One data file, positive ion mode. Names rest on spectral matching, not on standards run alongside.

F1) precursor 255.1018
65.9211;41,
84.9599;49,
87.8796;45,
153.9836;40,
159.1170;60,
167.0863;109 (C13H11+ loss of C3H4O3),
179.0852;55 (C14H11+ loss of C2H4O3),
181.0654;110 (C13H9O+ loss of C3H6O2),
181.1013;95 (C14H13+ loss of C2H2O3),
183.0802;372 (C13H11O+ loss of C3H4O2),
185.0965;346 (C13H13O+ loss of C3H2O2),
194.0731;71,
209.0963;293 (C15H13O+ loss of CH2O2),
213.0913;539 (C14H13O2+ loss of C2H2O),
222.1313;43,
225.0912;1000 (C15H13O2+ loss of CH2O),
226.0951;81
Assignment: C16H15O3+; most likely C16H14O3 as [M+H]+. No structure assigned. Retention time: 198 s.

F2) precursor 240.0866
55.0547;97 (C4H7+),
83.0494;33 (C5H7O+),
84.0443;37 (C4H6NO+),
84.0808;55 (C5H10N+),
87.0440;72 (C4H7O2+),
101.0597;122 (C5H9O2+),
106.1449;28,
120.0806;29 (C8H10N+),
123.0679;96 (C7H9NO+•),
124.0764;32 (C7H10NO+),
136.0758;64 (C8H10NO+),
139.0500;39,
139.0861;34,
140.0342;84 (C6H6NO3+),
140.0710;51 (C7H10NO2+),
150.0554;264 (C8H8NO2+ loss of C3H6O3),
151.0235;29,
152.0704;73 (C8H10NO2+ loss of C3H4O3),
154.9417;36,
166.0856;46 (C9H12NO2+ loss of C2H2O3),
168.0652;41 (C8H10NO3+ loss of C3H4O2),
172.9525;40,
182.0407;57,
193.0963;28,
194.0813;485 (C10H12NO3+ loss of CH2O2),
204.0656;49 (C11H10NO3+ loss of 2 H2O),
222.0761;103 (C11H12NO4+ loss of H2O),
240.0867;1000 (C11H14NO5+ (precursor))
Assignment: Ion formula C11H14NO5+; adduct and structure open. Retention time: 23 s.

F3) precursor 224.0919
55.0549;117 (C4H7+),
55.0570;21,
58.9739;20,
59.0495;24 (C3H7O+),
61.0445;23,
83.0494;62 (C5H7O+),
84.0810;40 (C5H10N+),
87.0443;54 (C4H7O2+),
93.0700;39 (C7H9+),
94.0650;42 (C6H8N+),
101.0599;225 (C5H9O2+),
121.0652;41 (C8H9O+),
124.0395;266 (C6H6NO2+),
124.0763;158 (C7H10NO+),
138.0549;62 (C7H8NO2+ loss of C4H6O2),
163.0874;42,
164.0580;37,
164.0709;229 (C9H10NO2+ loss of C2H4O2),
165.0545;56 (C9H9O3+ loss of C2H5NO),
171.9220;53,
178.0863;33 (C10H12NO2+ loss of CH2O2),
185.9018;55,
192.0868;27,
203.9116;78,
206.0442;26,
206.0806;35 (C11H12NO3+ loss of H2O),
209.0685;476 (C10H11NO4+•),
224.0920;1000 (C11H14NO4+ (precursor))
Assignment: Ion formula C11H14NO4+; adduct and structure open. Retention time: 22 s.

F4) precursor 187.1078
70.0655;704 (C4H8N+),
72.0809;76 (C4H10N+),
84.0442;75 (C4H6NO+),
84.0810;114 (C5H10N+),
98.0596;63 (C5H8NO+ loss of C3H7NO2),
98.0964;51 (C6H12N+ loss of C2H3NO3),
109.0754;37 (C6H9N2+ loss of C2H6O3),
114.0546;38 (C5H8NO2+ loss of C3H7NO),
116.0706;699 (C5H10NO2+ loss of C3H5NO),
125.0708;99 (C6H9N2O+ loss of C2H6O2),
126.0913;59 (C7H12NO+ loss of CH3NO2),
128.0708;248 (C6H10NO2+ loss of C2H5NO),
128.1072;104 (C7H14NO+ loss of CHNO2),
140.1073;98,
141.1020;46 (C7H13N2O+ loss of CH2O2),
142.0867;136 (C7H12NO2+ loss of CH3NO),
142.1219;62,
144.1012;40 (C7H14NO2+ loss of HNCO),
151.0857;41,
154.9414;41,
158.9723;169,
168.1019;139,
169.0963;119,
170.0629;50,
170.1177;97,
172.9525;112,
176.9828;112,
187.1070;1000 (C8H15N2O3+ (precursor))
Assignment: C8H15N2O3+; most likely C8H14N2O3 as [M+H]+. No structure assigned. Class: Carboxylic acids and derivatives. Retention time: 18 s.
Ranked candidates for C8H14N2O3 [M+H]+: Alanyl-proline, CC(N)C(=O)N1CCCC1C(=O)O (0.27); none of these (0.73)

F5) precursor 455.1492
107.0493;1000 (C7H7O+),
149.0074;49 (C4H5O6+),
199.0758;76 (C13H11O2+),
239.0710;102 (C15H11O3+),
251.0707;99 (C16H11O3+),
267.0655;227 (C16H11O4+),
307.7419;55,
346.0432;52,
349.1079;190 (C21H17O5+),
361.1081;625 (C22H17O5+ loss of C6H6O),
434.4736;57
Assignment: C28H23O6+; most likely C28H22O6 as [M+H]+. No structure assigned. Retention time: 207 s.
Ranked candidates for C28H22O6 [M+H]+: Ampelopsin F, Oc1ccc(C2c3c(O)cc(O)cc3C3c4c(O)cc(O)cc4C2C3c2ccc(O)cc2)cc1 (0.36); Oc1ccc(CC2=C(c3cc(O)cc(O)c3)C(c3ccc(O)cc3)c3c(O)cc(O)cc32)cc1 (0.19); Pallidol, Oc1ccc(C2c3c(O)cc(O)cc3C3C(c4ccc(O)cc4)c4c(O)cc(O)cc4C23)cc1 (0.17); Ampelopsin D, Oc1ccc(C=C2c3cc(O)cc(O)c3C(c3cc(O)cc(O)c3)C2c2ccc(O)cc2)cc1 (0.05); Oc1ccc(C2c3cc(O)cc(O)c3C3C(c4ccc(O)cc4)c4cc(O)cc(O)c4C23)cc1 (0.03); none of these (0.20)

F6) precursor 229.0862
70.0654;100,
86.0969;55,
91.0544;386 (C7H7+ benzyl/tropylium),
95.0491;58,
107.0492;1000 (C7H7O+),
111.0441;113,
119.0494;654 (C8H7O+ from *C=Cc1ccc(O)cc1),
120.0571;75,
121.0284;70 (C7H5O2+),
123.0443;66,
135.0442;922 (C8H7O2+ from *C=Cc1cc(O)cc(O)c1),
145.0645;65,
163.8507;68,
165.0701;196 (C13H9+ loss of CH2O2 + H2O),
183.0805;242 (C13H11O+ loss of CH2O2),
203.1739;53,
211.0754;283 (C14H11O2+ loss of H2O),
229.0865;695 (C14H13O3+ (precursor))
Assignment: [M+H]+, C14H12O3, Oc1ccc(C=Cc2cc(O)cc(O)c2)cc1, Resveratrol [level 2] Isomers are not excluded. Retention time: 177 s.

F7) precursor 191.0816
75.0729;18,
91.0547;21 (C7H7+),
93.0699;39 (C7H9+ loss of C3H2N2O2),
105.0698;33 (C8H9+ loss of C2H2N2O2),
107.0856;76 (C8H11+ loss of C2N2O2),
118.0648;29 (C8H8N+ loss of C2H3NO2),
121.1014;51,
131.0855;62,
145.0658;29,
145.0763;41 (C9H9N2+ loss of CH2O2),
145.1013;68,
163.1489;22,
173.0711;105 (C10H9N2O+ loss of H2O),
173.0959;29,
173.1325;27,
174.9648;24,
191.0818;1000 (C10H11N2O2+ (precursor))
Assignment: Ion formula C10H11N2O2+; adduct and structure open. Retention time: 169 s.

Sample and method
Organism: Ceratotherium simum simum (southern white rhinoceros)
Mass spectrometer: Q Exactive
Study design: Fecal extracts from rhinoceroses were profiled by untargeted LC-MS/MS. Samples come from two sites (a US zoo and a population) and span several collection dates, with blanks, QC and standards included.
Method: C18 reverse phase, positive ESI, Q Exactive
Sex: female
Material: feces
Extract: methanol-water (1:1)
Setting: zoo
Latitude and longitude as deposited: 32.88 N, 117.23 W
Health: healthy
Title: SD Zoo - Rhino fecal samples 2019
Tags: Rhino, fecal
